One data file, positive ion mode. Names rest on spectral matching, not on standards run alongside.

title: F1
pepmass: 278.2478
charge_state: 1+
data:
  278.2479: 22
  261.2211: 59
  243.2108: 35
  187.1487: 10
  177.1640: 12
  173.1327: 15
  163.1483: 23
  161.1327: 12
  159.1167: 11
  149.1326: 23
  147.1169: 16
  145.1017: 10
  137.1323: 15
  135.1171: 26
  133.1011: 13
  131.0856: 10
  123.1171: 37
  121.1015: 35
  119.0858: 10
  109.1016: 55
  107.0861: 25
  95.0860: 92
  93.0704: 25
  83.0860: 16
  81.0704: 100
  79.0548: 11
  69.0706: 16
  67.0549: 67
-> Composition C18H32NO+; not identified further. Likely class: Fatty Acyls. Estimated probability 0.98. RT 12.1 min.
Peaks:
m/z 67.0549 C5H7+
m/z 69.0706 C5H9+
m/z 79.0548 C6H7+
m/z 81.0704 C6H9+
m/z 83.0860 C6H11+
m/z 93.0704 C7H9+
m/z 95.0860 C7H11+
m/z 107.0861 C8H11+
m/z 109.1016 C8H13+
m/z 119.0858 C9H11+
m/z 121.1015 C9H13+
m/z 123.1171 C9H15+
m/z 131.0856 C10H11+
m/z 133.1011 C10H13+
m/z 135.1171 C10H15+
m/z 137.1323 C10H17+
m/z 145.1017 C11H13+
m/z 147.1169 C11H15+
m/z 149.1326 C11H17+
m/z 161.1327 C12H17+
m/z 163.1483 C12H19+
m/z 177.1640 C13H21+
m/z 243.2108 C18H27+ loss of H2O + NH3
m/z 278.2479 precursor

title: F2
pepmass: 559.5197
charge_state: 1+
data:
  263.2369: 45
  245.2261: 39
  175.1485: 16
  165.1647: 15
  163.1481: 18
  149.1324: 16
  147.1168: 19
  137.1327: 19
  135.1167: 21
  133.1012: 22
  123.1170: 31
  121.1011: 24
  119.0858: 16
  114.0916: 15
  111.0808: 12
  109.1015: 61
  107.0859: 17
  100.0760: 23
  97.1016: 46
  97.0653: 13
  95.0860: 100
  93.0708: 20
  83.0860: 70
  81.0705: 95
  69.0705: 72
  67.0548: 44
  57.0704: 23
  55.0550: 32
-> Composition C36H67N2O2+; not identified further. Estimated probability 0.95. RT 12.2 min.
Peaks:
m/z 55.0550 C4H7+
m/z 57.0704 C4H9+
m/z 67.0548 C5H7+
m/z 69.0705 C5H9+
m/z 81.0705 C6H9+
m/z 83.0860 C6H11+
m/z 93.0708 C7H9+
m/z 95.0860 C7H11+
m/z 97.0653 C6H9O+
m/z 97.1016 C7H13+
m/z 100.0760 C5H10NO+
m/z 107.0859 C8H11+
m/z 109.1015 C8H13+
m/z 111.0808 C7H11O+
m/z 114.0916 C6H12NO+
m/z 119.0858 C9H11+
m/z 121.1011 C9H13+
m/z 123.1170 C9H15+
m/z 133.1012 C10H13+
m/z 135.1167 C10H15+
m/z 137.1327 C10H17+
m/z 147.1168 C11H15+
m/z 149.1324 C11H17+
m/z 163.1481 C12H19+
m/z 165.1647 C12H21+
m/z 175.1485 C13H19+
m/z 263.2369 C18H31O+

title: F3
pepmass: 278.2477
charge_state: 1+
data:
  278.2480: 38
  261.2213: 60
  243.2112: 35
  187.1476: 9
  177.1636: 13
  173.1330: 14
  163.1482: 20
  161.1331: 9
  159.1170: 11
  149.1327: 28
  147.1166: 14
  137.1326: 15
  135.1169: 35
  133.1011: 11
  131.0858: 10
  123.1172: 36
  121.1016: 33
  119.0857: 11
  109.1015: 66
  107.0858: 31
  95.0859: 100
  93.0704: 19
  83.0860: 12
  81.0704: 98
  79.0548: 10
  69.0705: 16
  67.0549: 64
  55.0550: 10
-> Composition C18H32NO+; not identified further. Likely class: Fatty Acyls. Estimated probability 0.98. RT 12.2 min.
Peaks:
m/z 55.0550 C4H7+
m/z 67.0549 C5H7+
m/z 69.0705 C5H9+
m/z 79.0548 C6H7+
m/z 81.0704 C6H9+
m/z 83.0860 C6H11+
m/z 93.0704 C7H9+
m/z 95.0859 C7H11+
m/z 107.0858 C8H11+
m/z 109.1015 C8H13+
m/z 119.0857 C9H11+
m/z 121.1016 C9H13+
m/z 123.1172 C9H15+
m/z 131.0858 C10H11+
m/z 133.1011 C10H13+
m/z 135.1169 C10H15+
m/z 137.1326 C10H17+
m/z 147.1166 C11H15+
m/z 149.1327 C11H17+
m/z 161.1331 C12H17+
m/z 163.1482 C12H19+
m/z 177.1636 C13H21+
m/z 243.2112 C18H27+ loss of H2O + NH3
m/z 261.2213 C18H29O+ loss of NH3
m/z 278.2480 precursor

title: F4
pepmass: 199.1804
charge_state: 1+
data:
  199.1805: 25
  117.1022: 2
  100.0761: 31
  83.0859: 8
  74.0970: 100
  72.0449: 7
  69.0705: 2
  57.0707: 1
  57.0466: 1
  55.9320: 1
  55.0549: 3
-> Ion C11H23N2O+, likely [M+H]+ of C11H22N2O; structure open. Likely class: Organic carbonic acids and derivatives. Estimated probability 0.96. RT 12.5 min.
Peaks:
m/z 72.0449 C3H6NO+
m/z 74.0970 C4H12N+
m/z 83.0859 C6H11+
m/z 100.0761 C5H10NO+ loss of C6H13N
m/z 199.1805 precursor
Ranked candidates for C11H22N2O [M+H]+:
3-cyclohexyl-1,1-diethylurea, CCN(CC)C(=O)NC1CCCCC1: 0.20
something else: 0.80

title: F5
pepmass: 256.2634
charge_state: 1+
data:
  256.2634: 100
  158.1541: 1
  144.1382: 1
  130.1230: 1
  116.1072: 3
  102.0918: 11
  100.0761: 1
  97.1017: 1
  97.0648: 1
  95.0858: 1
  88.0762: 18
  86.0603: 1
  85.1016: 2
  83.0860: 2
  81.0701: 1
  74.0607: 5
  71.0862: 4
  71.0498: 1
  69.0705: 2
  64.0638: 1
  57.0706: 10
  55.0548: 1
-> Putatively Palmitamide (C16H33NO, [M+H]+): CCCCCCCCCCCCCCCC(N)=O Chain isomers are possible. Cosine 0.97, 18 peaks. RT 12.4 min.
Peaks:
m/z 55.0548 C4H7+
m/z 57.0706 C4H9+
m/z 69.0705 C5H9+
m/z 71.0498 C4H7O+
m/z 71.0862 C5H11+
m/z 74.0607 C3H8NO+
m/z 81.0701 C6H9+
m/z 83.0860 C6H11+
m/z 85.1016 C6H13+
m/z 86.0603 C4H8NO+
m/z 88.0762 C4H10NO+
m/z 95.0858 C7H11+
m/z 97.0648 C6H9O+
m/z 97.1017 C7H13+
m/z 100.0761 C5H10NO+
m/z 102.0918 C5H12NO+
m/z 116.1072 C6H14NO+
m/z 130.1230 C7H16NO+
m/z 256.2634 precursor

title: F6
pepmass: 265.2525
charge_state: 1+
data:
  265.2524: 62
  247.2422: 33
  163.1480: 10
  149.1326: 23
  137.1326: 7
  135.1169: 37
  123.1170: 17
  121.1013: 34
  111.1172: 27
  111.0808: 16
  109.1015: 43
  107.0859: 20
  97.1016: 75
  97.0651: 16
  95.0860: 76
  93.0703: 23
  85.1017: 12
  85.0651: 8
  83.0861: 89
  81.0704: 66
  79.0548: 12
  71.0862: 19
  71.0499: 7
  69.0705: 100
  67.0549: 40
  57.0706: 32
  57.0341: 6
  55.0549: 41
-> Composition C18H33O+; not identified further. Likely class: Fatty Acyls. Estimated probability 1.00. RT 12.5 min.
Peaks:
m/z 55.0549 C4H7+
m/z 57.0341 C3H5O+
m/z 57.0706 C4H9+
m/z 67.0549 C5H7+
m/z 69.0705 C5H9+
m/z 71.0499 C4H7O+
m/z 71.0862 C5H11+
m/z 79.0548 C6H7+
m/z 81.0704 C6H9+
m/z 83.0861 C6H11+
m/z 85.0651 C5H9O+
m/z 85.1017 C6H13+
m/z 93.0703 C7H9+
m/z 95.0860 C7H11+
m/z 97.0651 C6H9O+
m/z 97.1016 C7H13+
m/z 107.0859 C8H11+
m/z 109.1015 C8H13+
m/z 111.0808 C7H11O+
m/z 111.1172 C8H15+
m/z 121.1013 C9H13+
m/z 123.1170 C9H15+
m/z 135.1169 C10H15+
m/z 137.1326 C10H17+
m/z 149.1326 C11H17+
m/z 163.1480 C12H19+
m/z 247.2422 C18H31+ loss of H2O
m/z 265.2524 precursor

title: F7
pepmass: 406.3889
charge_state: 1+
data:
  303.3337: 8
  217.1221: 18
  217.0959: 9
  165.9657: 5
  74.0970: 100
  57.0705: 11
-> Not annotated. RT 12.5 min.

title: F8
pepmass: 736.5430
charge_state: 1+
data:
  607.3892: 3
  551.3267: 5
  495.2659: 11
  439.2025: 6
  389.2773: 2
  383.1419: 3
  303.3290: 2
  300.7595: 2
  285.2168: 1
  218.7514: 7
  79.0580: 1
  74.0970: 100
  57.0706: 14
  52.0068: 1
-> Not annotated. RT 12.3 min.

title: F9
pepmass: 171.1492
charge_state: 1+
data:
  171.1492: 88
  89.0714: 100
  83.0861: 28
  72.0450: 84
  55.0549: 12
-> Ion C9H19N2O+, likely [M+H]+ of C9H18N2O; structure open. Estimated probability 0.91. RT 12.1 min.
Peaks:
m/z 55.0549 C4H7+
m/z 72.0450 C3H6NO+ loss of C6H13N
m/z 83.0861 C6H11+ loss of C3H8N2O
m/z 89.0714 C3H9N2O+ loss of C6H10
m/z 171.1492 precursor
Ranked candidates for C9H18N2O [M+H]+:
3-Cyclohexyl-1,1-dimethylurea, CN(C)C(=O)NC1CCCCC1: 0.28
something else: 0.72

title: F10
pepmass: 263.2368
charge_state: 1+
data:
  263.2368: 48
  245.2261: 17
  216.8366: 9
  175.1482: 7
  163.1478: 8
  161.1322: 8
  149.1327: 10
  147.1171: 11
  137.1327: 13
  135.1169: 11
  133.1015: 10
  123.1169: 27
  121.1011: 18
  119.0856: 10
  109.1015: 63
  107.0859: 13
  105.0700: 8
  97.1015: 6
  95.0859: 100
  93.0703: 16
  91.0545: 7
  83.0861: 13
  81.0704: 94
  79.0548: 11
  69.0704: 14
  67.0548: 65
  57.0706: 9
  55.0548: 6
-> Composition C18H31O+; not identified further. Likely class: Fatty Acyls. Estimated probability 1.00. RT 12.5 min.
Peaks:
m/z 55.0548 C4H7+
m/z 57.0706 C4H9+
m/z 67.0548 C5H7+
m/z 69.0704 C5H9+
m/z 79.0548 C6H7+
m/z 81.0704 C6H9+
m/z 83.0861 C6H11+
m/z 91.0545 C7H7+
m/z 93.0703 C7H9+
m/z 95.0859 C7H11+
m/z 97.1015 C7H13+
m/z 105.0700 C8H9+
m/z 107.0859 C8H11+
m/z 109.1015 C8H13+
m/z 119.0856 C9H11+
m/z 121.1011 C9H13+
m/z 123.1169 C9H15+
m/z 133.1015 C10H13+
m/z 135.1169 C10H15+
m/z 137.1327 C10H17+
m/z 147.1171 C11H15+
m/z 149.1327 C11H17+
m/z 161.1322 C12H17+
m/z 163.1478 C12H19+
m/z 175.1482 C13H19+ loss of C5H12O
m/z 263.2368 precursor

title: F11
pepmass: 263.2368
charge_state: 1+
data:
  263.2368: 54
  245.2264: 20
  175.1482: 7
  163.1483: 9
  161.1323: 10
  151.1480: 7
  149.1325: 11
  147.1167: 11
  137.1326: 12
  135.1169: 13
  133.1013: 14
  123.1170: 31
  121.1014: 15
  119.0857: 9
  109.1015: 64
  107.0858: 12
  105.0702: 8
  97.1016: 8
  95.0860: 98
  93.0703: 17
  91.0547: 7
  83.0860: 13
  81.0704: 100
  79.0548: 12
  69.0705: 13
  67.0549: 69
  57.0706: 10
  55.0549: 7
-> Composition C18H31O+; not identified further. Likely class: Fatty Acyls. Estimated probability 1.00. RT 12.2 min.
Peaks:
m/z 55.0549 C4H7+
m/z 57.0706 C4H9+
m/z 67.0549 C5H7+
m/z 69.0705 C5H9+
m/z 79.0548 C6H7+
m/z 81.0704 C6H9+
m/z 83.0860 C6H11+
m/z 91.0547 C7H7+
m/z 93.0703 C7H9+
m/z 95.0860 C7H11+
m/z 97.1016 C7H13+
m/z 105.0702 C8H9+
m/z 107.0858 C8H11+
m/z 109.1015 C8H13+
m/z 119.0857 C9H11+
m/z 121.1014 C9H13+
m/z 123.1170 C9H15+
m/z 133.1013 C10H13+
m/z 135.1169 C10H15+
m/z 137.1326 C10H17+
m/z 147.1167 C11H15+
m/z 149.1325 C11H17+
m/z 151.1480 C11H19+
m/z 161.1323 C12H17+
m/z 163.1483 C12H19+
m/z 175.1482 C13H19+ loss of C5H12O
m/z 245.2264 C18H29+ loss of H2O
m/z 263.2368 precursor

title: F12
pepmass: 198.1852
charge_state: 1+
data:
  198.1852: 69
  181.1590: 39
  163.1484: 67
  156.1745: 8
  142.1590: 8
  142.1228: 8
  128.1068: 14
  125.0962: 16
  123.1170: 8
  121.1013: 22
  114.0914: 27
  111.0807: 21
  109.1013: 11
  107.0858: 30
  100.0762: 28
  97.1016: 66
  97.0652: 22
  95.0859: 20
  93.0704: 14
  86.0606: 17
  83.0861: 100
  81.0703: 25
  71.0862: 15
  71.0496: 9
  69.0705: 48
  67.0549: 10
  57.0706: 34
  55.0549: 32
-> Composition C12H24NO+; not identified further. Estimated probability 1.00. RT 12.3 min.
Peaks:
m/z 55.0549 C4H7+
m/z 57.0706 C4H9+
m/z 67.0549 C5H7+
m/z 69.0705 C5H9+
m/z 71.0496 C4H7O+
m/z 71.0862 C5H11+
m/z 81.0703 C6H9+
m/z 83.0861 C6H11+
m/z 86.0606 C4H8NO+
m/z 93.0704 C7H9+
m/z 95.0859 C7H11+
m/z 97.0652 C6H9O+
m/z 97.1016 C7H13+
m/z 100.0762 C5H10NO+ loss of C7H14
m/z 107.0858 C8H11+ loss of C4H13NO
m/z 109.1013 C8H13+ loss of C4H11NO
m/z 111.0807 C7H11O+ loss of C5H13N
m/z 114.0914 C6H12NO+ loss of C6H12
m/z 121.1013 C9H13+ loss of C3H11NO
m/z 123.1170 C9H15+ loss of C3H9NO
m/z 125.0962 C8H13O+ loss of C4H11N
m/z 128.1068 C7H14NO+ loss of C5H10
m/z 142.1228 C8H16NO+ loss of C4H8
m/z 142.1590 C9H20N+ loss of C3H4O
m/z 156.1745 C10H22N+ loss of C2H2O
m/z 163.1484 C12H19+ loss of H2O + NH3
m/z 181.1590 C12H21O+ loss of NH3
m/z 198.1852 precursor

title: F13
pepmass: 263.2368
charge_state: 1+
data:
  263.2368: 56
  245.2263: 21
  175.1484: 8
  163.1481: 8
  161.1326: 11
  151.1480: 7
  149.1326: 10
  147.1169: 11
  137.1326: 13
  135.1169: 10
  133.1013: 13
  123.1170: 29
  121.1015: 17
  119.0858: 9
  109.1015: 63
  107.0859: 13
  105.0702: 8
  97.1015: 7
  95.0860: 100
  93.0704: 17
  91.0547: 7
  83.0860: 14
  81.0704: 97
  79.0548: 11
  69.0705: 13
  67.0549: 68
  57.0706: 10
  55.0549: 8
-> Composition C18H31O+; not identified further. Likely class: Fatty Acyls. Estimated probability 1.00. RT 12.4 min.
Peaks:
m/z 55.0549 C4H7+
m/z 57.0706 C4H9+
m/z 67.0549 C5H7+
m/z 69.0705 C5H9+
m/z 79.0548 C6H7+
m/z 81.0704 C6H9+
m/z 83.0860 C6H11+
m/z 91.0547 C7H7+
m/z 93.0704 C7H9+
m/z 95.0860 C7H11+
m/z 97.1015 C7H13+
m/z 105.0702 C8H9+
m/z 107.0859 C8H11+
m/z 109.1015 C8H13+
m/z 119.0858 C9H11+
m/z 121.1015 C9H13+
m/z 123.1170 C9H15+
m/z 133.1013 C10H13+
m/z 135.1169 C10H15+
m/z 137.1326 C10H17+
m/z 147.1169 C11H15+
m/z 149.1326 C11H17+
m/z 151.1480 C11H19+
m/z 161.1326 C12H17+
m/z 163.1481 C12H19+
m/z 175.1484 C13H19+ loss of C5H12O
m/z 245.2263 C18H29+ loss of H2O
m/z 263.2368 precursor

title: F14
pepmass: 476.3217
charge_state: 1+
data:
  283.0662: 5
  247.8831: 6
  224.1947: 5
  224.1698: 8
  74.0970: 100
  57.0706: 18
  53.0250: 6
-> No annotation. RT 12.2 min.

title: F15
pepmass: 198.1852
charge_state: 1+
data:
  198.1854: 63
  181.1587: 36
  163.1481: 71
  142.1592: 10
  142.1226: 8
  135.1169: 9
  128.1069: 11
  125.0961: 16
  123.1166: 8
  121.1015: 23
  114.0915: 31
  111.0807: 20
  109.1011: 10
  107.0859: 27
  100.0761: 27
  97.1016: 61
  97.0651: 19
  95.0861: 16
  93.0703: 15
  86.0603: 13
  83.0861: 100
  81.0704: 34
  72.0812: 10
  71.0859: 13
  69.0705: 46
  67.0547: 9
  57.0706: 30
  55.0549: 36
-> Composition C12H24NO+; not identified further. Likely class: Fatty Acyls. Estimated probability 1.00. RT 12.2 min.
Peaks:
m/z 55.0549 C4H7+
m/z 57.0706 C4H9+
m/z 67.0547 C5H7+
m/z 69.0705 C5H9+
m/z 71.0859 C5H11+
m/z 72.0812 C4H10N+
m/z 81.0704 C6H9+
m/z 83.0861 C6H11+
m/z 86.0603 C4H8NO+
m/z 93.0703 C7H9+
m/z 95.0861 C7H11+
m/z 97.0651 C6H9O+
m/z 97.1016 C7H13+
m/z 100.0761 C5H10NO+ loss of C7H14
m/z 107.0859 C8H11+ loss of C4H13NO
m/z 109.1011 C8H13+ loss of C4H11NO
m/z 111.0807 C7H11O+ loss of C5H13N
m/z 114.0915 C6H12NO+ loss of C6H12
m/z 121.1015 C9H13+ loss of C3H11NO
m/z 123.1166 C9H15+ loss of C3H9NO
m/z 125.0961 C8H13O+ loss of C4H11N
m/z 128.1069 C7H14NO+ loss of C5H10
m/z 135.1169 C10H15+ loss of C2H9NO
m/z 142.1226 C8H16NO+ loss of C4H8
m/z 142.1592 C9H20N+ loss of C3H4O
m/z 163.1481 C12H19+ loss of H2O + NH3
m/z 181.1587 C12H21O+ loss of NH3
m/z 198.1854 precursor
Ranked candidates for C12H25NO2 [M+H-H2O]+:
3-hydroxydodecanamide, CCCCCCCCCC(O)CC(N)=O: 0.07
CCCCCCC(O)CCCCC(N)=O (in silico): 0.03
something else: 0.90

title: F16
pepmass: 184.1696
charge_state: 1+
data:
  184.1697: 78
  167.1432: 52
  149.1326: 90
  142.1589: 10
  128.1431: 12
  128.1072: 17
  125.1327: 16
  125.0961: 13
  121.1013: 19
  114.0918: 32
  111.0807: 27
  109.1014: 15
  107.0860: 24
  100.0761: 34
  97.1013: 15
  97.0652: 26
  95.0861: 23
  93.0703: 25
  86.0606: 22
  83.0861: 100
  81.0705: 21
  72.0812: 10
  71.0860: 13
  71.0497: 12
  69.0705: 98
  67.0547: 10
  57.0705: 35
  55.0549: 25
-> Composition C11H22NO+; not identified further. Estimated probability 0.99. RT 12.3 min.
Peaks:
m/z 55.0549 C4H7+
m/z 57.0705 C4H9+
m/z 67.0547 C5H7+
m/z 69.0705 C5H9+
m/z 71.0497 C4H7O+
m/z 71.0860 C5H11+
m/z 72.0812 C4H10N+
m/z 81.0705 C6H9+
m/z 83.0861 C6H11+
m/z 86.0606 C4H8NO+ loss of C7H14
m/z 93.0703 C7H9+ loss of C4H13NO
m/z 95.0861 C7H11+ loss of C4H11NO
m/z 97.0652 C6H9O+ loss of C5H13N
m/z 97.1013 C7H13+ loss of C4H9NO
m/z 100.0761 C5H10NO+ loss of C6H12
m/z 107.0860 C8H11+ loss of C3H11NO
m/z 109.1014 C8H13+ loss of C3H9NO
m/z 111.0807 C7H11O+ loss of C4H11N
m/z 114.0918 C6H12NO+ loss of C5H10
m/z 121.1013 C9H13+ loss of C2H9NO
m/z 125.0961 C8H13O+ loss of C3H9N
m/z 125.1327 C9H17+ loss of C2H5NO
m/z 128.1072 C7H14NO+ loss of C4H8
m/z 128.1431 C8H18N+ loss of C3H4O
m/z 142.1589 C9H20N+ loss of C2H2O
m/z 149.1326 C11H17+ loss of H2O + NH3
m/z 167.1432 C11H19O+ loss of NH3
m/z 184.1697 precursor

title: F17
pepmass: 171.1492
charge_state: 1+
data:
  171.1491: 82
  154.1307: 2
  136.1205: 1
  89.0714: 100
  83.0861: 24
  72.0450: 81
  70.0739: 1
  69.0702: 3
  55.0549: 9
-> Ion C9H19N2O+, likely [M+H]+ of C9H18N2O; structure open. Estimated probability 0.90. RT 12.2 min.
Peaks:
m/z 55.0549 C4H7+
m/z 72.0450 C3H6NO+ loss of C6H13N
m/z 83.0861 C6H11+ loss of C3H8N2O
m/z 89.0714 C3H9N2O+ loss of C6H10
m/z 171.1491 precursor
Ranked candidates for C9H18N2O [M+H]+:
3-Cyclohexyl-1,1-dimethylurea, CN(C)C(=O)NC1CCCCC1: 0.28
something else: 0.72

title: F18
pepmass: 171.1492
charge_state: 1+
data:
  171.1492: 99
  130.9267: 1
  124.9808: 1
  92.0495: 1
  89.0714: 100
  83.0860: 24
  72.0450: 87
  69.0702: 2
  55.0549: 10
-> Ion C9H19N2O+, likely [M+H]+ of C9H18N2O; structure open. Estimated probability 0.90. RT 12.5 min.
Peaks:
m/z 55.0549 C4H7+
m/z 72.0450 C3H6NO+ loss of C6H13N
m/z 83.0860 C6H11+ loss of C3H8N2O
m/z 89.0714 C3H9N2O+ loss of C6H10
m/z 171.1492 precursor
Ranked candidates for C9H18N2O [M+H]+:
3-Cyclohexyl-1,1-dimethylurea, CN(C)C(=O)NC1CCCCC1: 0.28
something else: 0.72

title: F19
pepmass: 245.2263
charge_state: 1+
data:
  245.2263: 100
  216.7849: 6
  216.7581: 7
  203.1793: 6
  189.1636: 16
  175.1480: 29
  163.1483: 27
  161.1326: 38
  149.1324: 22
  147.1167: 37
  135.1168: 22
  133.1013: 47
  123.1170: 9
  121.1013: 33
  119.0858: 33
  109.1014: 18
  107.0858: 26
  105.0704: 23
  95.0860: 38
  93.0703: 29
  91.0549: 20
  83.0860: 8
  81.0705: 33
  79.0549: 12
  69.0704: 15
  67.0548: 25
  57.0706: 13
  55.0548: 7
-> Composition C18H29+; not identified further. Estimated probability 1.00. RT 12.4 min.
Peaks:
m/z 55.0548 C4H7+
m/z 57.0706 C4H9+
m/z 67.0548 C5H7+
m/z 69.0704 C5H9+
m/z 79.0549 C6H7+
m/z 81.0705 C6H9+
m/z 83.0860 C6H11+
m/z 91.0549 C7H7+
m/z 93.0703 C7H9+
m/z 95.0860 C7H11+
m/z 105.0704 C8H9+
m/z 107.0858 C8H11+
m/z 109.1014 C8H13+
m/z 119.0858 C9H11+
m/z 121.1013 C9H13+
m/z 123.1170 C9H15+
m/z 133.1013 C10H13+
m/z 135.1168 C10H15+
m/z 147.1167 C11H15+ loss of C7H14
m/z 149.1324 C11H17+ loss of C7H12
m/z 161.1326 C12H17+ loss of C6H12
m/z 163.1483 C12H19+ loss of C6H10
m/z 175.1480 C13H19+ loss of C5H10
m/z 189.1636 C14H21+ loss of C4H8
m/z 203.1793 C15H23+ loss of C3H6
m/z 245.2263 precursor

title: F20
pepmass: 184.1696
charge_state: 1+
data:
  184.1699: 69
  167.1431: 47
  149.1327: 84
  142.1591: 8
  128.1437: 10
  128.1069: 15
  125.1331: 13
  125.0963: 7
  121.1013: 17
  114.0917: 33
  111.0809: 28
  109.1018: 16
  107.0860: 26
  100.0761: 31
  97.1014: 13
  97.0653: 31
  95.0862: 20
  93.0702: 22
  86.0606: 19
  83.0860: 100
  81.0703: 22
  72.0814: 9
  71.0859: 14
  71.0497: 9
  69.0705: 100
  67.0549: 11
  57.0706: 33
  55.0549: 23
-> Composition C11H22NO+; not identified further. Estimated probability 0.99. RT 12.2 min.
Peaks:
m/z 55.0549 C4H7+
m/z 57.0706 C4H9+
m/z 67.0549 C5H7+
m/z 69.0705 C5H9+
m/z 71.0497 C4H7O+
m/z 71.0859 C5H11+
m/z 72.0814 C4H10N+
m/z 81.0703 C6H9+
m/z 83.0860 C6H11+
m/z 86.0606 C4H8NO+ loss of C7H14
m/z 93.0702 C7H9+ loss of C4H13NO
m/z 95.0862 C7H11+ loss of C4H11NO
m/z 97.0653 C6H9O+ loss of C5H13N
m/z 97.1014 C7H13+ loss of C4H9NO
m/z 100.0761 C5H10NO+ loss of C6H12
m/z 107.0860 C8H11+ loss of C3H11NO
m/z 109.1018 C8H13+ loss of C3H9NO
m/z 111.0809 C7H11O+ loss of C4H11N
m/z 114.0917 C6H12NO+ loss of C5H10
m/z 121.1013 C9H13+ loss of C2H9NO
m/z 125.0963 C8H13O+ loss of C3H9N
m/z 125.1331 C9H17+ loss of C2H5NO
m/z 128.1069 C7H14NO+ loss of C4H8
m/z 128.1437 C8H18N+ loss of C3H4O
m/z 142.1591 C9H20N+ loss of C2H2O
m/z 149.1327 C11H17+ loss of H2O + NH3
m/z 167.1431 C11H19O+ loss of NH3
m/z 184.1699 precursor
Ranked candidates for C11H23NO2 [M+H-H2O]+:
3-hydroxyundecanamide, CCCCCCCCC(O)CC(N)=O: 0.23
something else: 0.77

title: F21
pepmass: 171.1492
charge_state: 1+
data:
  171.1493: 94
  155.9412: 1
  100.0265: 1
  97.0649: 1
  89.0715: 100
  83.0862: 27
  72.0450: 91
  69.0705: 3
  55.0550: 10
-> Ion C9H19N2O+, likely [M+H]+ of C9H18N2O; structure open. Estimated probability 0.90. RT 12.4 min.
Peaks:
m/z 55.0550 C4H7+
m/z 72.0450 C3H6NO+ loss of C6H13N
m/z 83.0862 C6H11+ loss of C3H8N2O
m/z 89.0715 C3H9N2O+ loss of C6H10
m/z 171.1493 precursor
Ranked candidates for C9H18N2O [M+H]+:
3-Cyclohexyl-1,1-dimethylurea, CN(C)C(=O)NC1CCCCC1: 0.28
something else: 0.72

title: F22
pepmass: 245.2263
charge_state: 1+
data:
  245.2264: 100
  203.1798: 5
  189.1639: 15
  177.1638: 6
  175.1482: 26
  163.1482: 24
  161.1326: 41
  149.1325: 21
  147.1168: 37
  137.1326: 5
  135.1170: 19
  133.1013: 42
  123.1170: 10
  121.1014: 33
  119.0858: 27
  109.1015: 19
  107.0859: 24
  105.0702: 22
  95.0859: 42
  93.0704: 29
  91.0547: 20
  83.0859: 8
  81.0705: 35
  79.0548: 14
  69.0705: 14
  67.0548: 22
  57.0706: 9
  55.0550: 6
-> Composition C18H29+; not identified further. Estimated probability 1.00. RT 12.2 min.
Peaks:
m/z 55.0550 C4H7+
m/z 57.0706 C4H9+
m/z 67.0548 C5H7+
m/z 69.0705 C5H9+
m/z 79.0548 C6H7+
m/z 81.0705 C6H9+
m/z 83.0859 C6H11+
m/z 91.0547 C7H7+
m/z 93.0704 C7H9+
m/z 95.0859 C7H11+
m/z 105.0702 C8H9+
m/z 107.0859 C8H11+
m/z 109.1015 C8H13+
m/z 119.0858 C9H11+
m/z 121.1014 C9H13+
m/z 123.1170 C9H15+
m/z 133.1013 C10H13+
m/z 135.1170 C10H15+
m/z 137.1326 C10H17+
m/z 147.1168 C11H15+ loss of C7H14
m/z 149.1325 C11H17+ loss of C7H12
m/z 161.1326 C12H17+ loss of C6H12
m/z 163.1482 C12H19+ loss of C6H10
m/z 175.1482 C13H19+ loss of C5H10
m/z 177.1638 C13H21+ loss of C5H8
m/z 189.1639 C14H21+ loss of C4H8
m/z 203.1798 C15H23+ loss of C3H6
m/z 245.2264 precursor

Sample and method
MS platform: Q Exactive HF
Preparation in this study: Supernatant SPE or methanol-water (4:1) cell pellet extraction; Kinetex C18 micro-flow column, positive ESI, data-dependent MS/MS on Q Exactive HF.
Sample metadata: run type: medium control; method: C18 reverse phase, positive ESI, Q Exactive HF
Dataset: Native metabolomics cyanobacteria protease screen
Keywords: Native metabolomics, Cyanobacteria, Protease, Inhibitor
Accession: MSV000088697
